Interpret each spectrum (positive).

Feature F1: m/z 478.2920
81.0739 (5), 93.0712 (4), 104.1087 (7), 133.1039 (7), 175.1091 (5), 184.0706 (16), 337.2730 (100, C21H37O3+ (C2H8NO4P lost)), 338.2731 (21), 344.2323 (4, C18H35NO3P+ (C5H10O4 lost)), 458.3375 (5), 460.2479 (5), 461.3285 (10), 475.2988 (4)
Best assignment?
Ion formula C23H45NO7P+; adduct and structure open. Class: Glycerophospholipids. tR 7.0 min.

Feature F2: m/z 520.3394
125.0019 (8), 184.0720 (100, C5H15NO4P+), 518.3555 (4), 520.3401 (40, C26H51NO7P+ (precursor))
What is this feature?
[M+H]+ of LPC 18:2, C26H50NO7P (rule-based lipid annotation). The chain is known only by its carbons and double bonds. tR 7.0 min.

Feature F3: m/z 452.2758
104.1089 (27), 240.0957 (14), 280.2625 (14, C18H34NO+ (C3H9O6P lost)), 281.2660 (14), 311.2558 (100, C19H35O3+ (C2H8NO4P lost)), 401.3456 (18), 415.3228 (69), 416.3304 (29), 432.2876 (13), 434.2661 (40, C21H41NO6P+ (H2O lost)), 449.2789 (25), 450.2867 (29), 450.3196 (19), 452.2791 (86, C21H43NO7P+ (precursor))
Best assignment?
Level 3: LPE 16:1 | C21H42NO7P | [M+H]+. tR 6.9 min.

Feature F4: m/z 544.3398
86.0976 (6, C5H12N+), 104.1072 (27, C5H14NO+), 124.9993 (5, C2H6O4P+), 184.0729 (76, C5H15NO4P+), 258.1103 (4), 483.2524 (4), 526.3221 (3), 542.3203 (9), 544.3395 (100, C28H51NO7P+ (precursor))
Annotation?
Fragments are those of a lysophosphatidylcholine. Mass fits LPC 20:4, C28H50NO7P, as [M+H]+. The chain is known only by its carbons and double bonds. tR 7.2 min.

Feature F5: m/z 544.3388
104.1072 (20, C5H14NO+), 124.9980 (7), 166.0600 (7), 184.0724 (96, C5H15NO4P+), 185.0712 (5), 483.2459 (7), 526.3195 (4), 542.3172 (10), 544.3375 (100, C28H51NO7P+ (precursor))
Which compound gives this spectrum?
[M+H]+ of LPC 20:4, C28H50NO7P (rule-based lipid annotation). tR 7.3 min.

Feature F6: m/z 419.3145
129.0896 (17, C7H13O2+), 134.0262 (29), 159.1173 (28, C12H15+), 161.1314 (30, C12H17+), 337.2502 (28, C24H33O+ (C2H10O3 lost)), 355.2624 (14, C24H35O2+ (C2H8O2 lost)), 381.3116 (13), 383.2928 (81, C26H39O2+ (2 H2O lost)), 384.2958 (20), 399.3163 (17), 401.3026 (100, C26H41O3+ (H2O lost)), 402.3099 (26), 417.3300 (12), 419.3140 (53, C26H43O4+ (precursor))
Which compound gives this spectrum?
Ion formula C26H43O4+; adduct and structure open. Class: Steroids and steroid derivatives. tR 6.9 min.

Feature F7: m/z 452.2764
95.0891 (15), 109.1018 (20, C8H13+), 147.1163 (17, C11H15+), 149.1310 (14, C11H17+), 201.1591 (18), 280.2631 (24, C18H34NO+ (C3H9O6P lost)), 311.2558 (65, C19H35O3+ (C2H8NO4P lost)), 312.2609 (36), 415.3250 (21), 434.2664 (19, C21H41NO6P+ (H2O lost)), 449.2982 (20), 450.2675 (26), 450.3182 (31), 452.2817 (100)
Best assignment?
lysophosphatidylethanolamine; LPE 16:1; C21H42NO7P; [M+H]+. tR 6.9 min.

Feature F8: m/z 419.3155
119.0852 (15, C9H11+), 131.0852 (24, C10H11+), 134.0253 (33), 159.1152 (28, C12H15+), 161.1331 (21, C12H17+), 223.1667 (17, C14H23O2+ (C12H20O2 lost)), 337.2516 (26, C24H33O+ (C2H10O3 lost)), 355.2632 (15, C24H35O2+ (C2H8O2 lost)), 383.2934 (47, C26H39O2+ (2 H2O lost)), 384.2940 (17), 401.3054 (100, C26H41O3+ (H2O lost)), 402.3120 (21), 417.2576 (16), 419.3153 (89, C26H43O4+ (precursor))
Annotation?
Ion formula C26H43O4+; adduct and structure open. tR 6.9 min.
Candidates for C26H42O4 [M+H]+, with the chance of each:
  0.14 CCC1C(=O)C2C3CCC(C(C)CCC(=O)O)C3(C)CCC2C2(C)CCC(O)CC12
  0.86 none of these

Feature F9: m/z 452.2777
79.0560 (16), 161.1318 (17, C12H17+), 311.2574 (100, C19H35O3+ (C2H8NO4P lost)), 312.2707 (20), 357.2780 (71), 358.2823 (21), 413.2397 (24), 415.2831 (38), 425.2831 (21), 431.2412 (28), 434.2847 (38), 443.2963 (19), 449.2585 (20), 452.2758 (98, C21H43NO7P+ (precursor))
What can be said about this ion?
LPE 16:1, C21H42NO7P, [M+H]+; lysophosphatidylethanolamine by its class-specific fragments. The chain is known only by its carbons and double bonds. tR 6.8 min.

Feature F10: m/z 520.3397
104.1075 (12, C5H14NO+), 124.9995 (6, C2H6O4P+), 184.0725 (48, C5H15NO4P+), 185.0767 (2), 337.2747 (2, C21H37O3+ (C5H14NO4P lost)), 502.3267 (2, C26H49NO6P+ (H2O lost)), 520.3390 (100, C26H51NO7P+ (precursor))
What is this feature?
Lipid: LPC 18:2 (C26H50NO7P, [M+H]+). tR 7.2 min.

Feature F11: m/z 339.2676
81.0696 (4, C6H9+), 107.0866 (4, C8H11+), 150.1291 (5), 159.1108 (4), 189.1640 (4, C14H21+ (C10H14O lost)), 203.1787 (4, C15H23+ (C9H12O lost)), 229.1938 (4, C17H25+ (C7H10O lost)), 239.1771 (6, C18H23+ (C6H12O lost)), 265.1934 (6, C20H25+ (C4H10O lost)), 311.2707 (4, C23H35+ (CO lost)), 321.2589 (48, C24H33+ (H2O lost)), 322.2603 (5), 337.2569 (5), 339.2670 (100, C24H35O+ (precursor))
Identity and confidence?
Tentative composition C24H35O+. tR 6.7 min.

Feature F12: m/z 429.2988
171.1160 (4, C13H15+), 173.0940 (5), 183.1165 (8, C14H15+), 195.1163 (5, C15H15+), 210.1339 (4), 211.1476 (7, C16H19+), 267.1730 (6, C19H23O+ (C8H18O3 lost)), 275.1974 (4, C18H27O2+ (C9H14O2 lost)), 293.2095 (5, C18H29O3+ (C9H12O lost)), 353.2505 (11), 393.2821 (7), 411.2873 (34, C27H39O3+ (H2O lost)), 412.2905 (17), 429.2985 (100, C27H41O4+ (precursor))
Annotation?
Ion formula C27H41O4+; adduct and structure open. tR 7.2 min.

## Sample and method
Source: Mus musculus
Acquired on: maXis
Preparation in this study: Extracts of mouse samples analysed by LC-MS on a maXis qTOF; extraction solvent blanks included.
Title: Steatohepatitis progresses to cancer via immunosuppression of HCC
